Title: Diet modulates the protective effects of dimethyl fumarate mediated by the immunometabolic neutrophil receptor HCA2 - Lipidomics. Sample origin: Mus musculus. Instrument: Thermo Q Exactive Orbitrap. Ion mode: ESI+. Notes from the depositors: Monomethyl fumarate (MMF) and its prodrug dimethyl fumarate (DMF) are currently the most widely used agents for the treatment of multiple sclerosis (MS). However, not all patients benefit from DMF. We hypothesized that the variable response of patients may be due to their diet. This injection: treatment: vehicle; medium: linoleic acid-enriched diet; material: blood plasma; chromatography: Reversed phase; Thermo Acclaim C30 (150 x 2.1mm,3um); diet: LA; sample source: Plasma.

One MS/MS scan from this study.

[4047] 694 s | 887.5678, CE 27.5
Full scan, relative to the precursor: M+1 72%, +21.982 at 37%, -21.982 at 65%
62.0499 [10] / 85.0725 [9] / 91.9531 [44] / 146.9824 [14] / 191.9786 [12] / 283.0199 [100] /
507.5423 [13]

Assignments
4047 (887.5678): No confident match or formula.
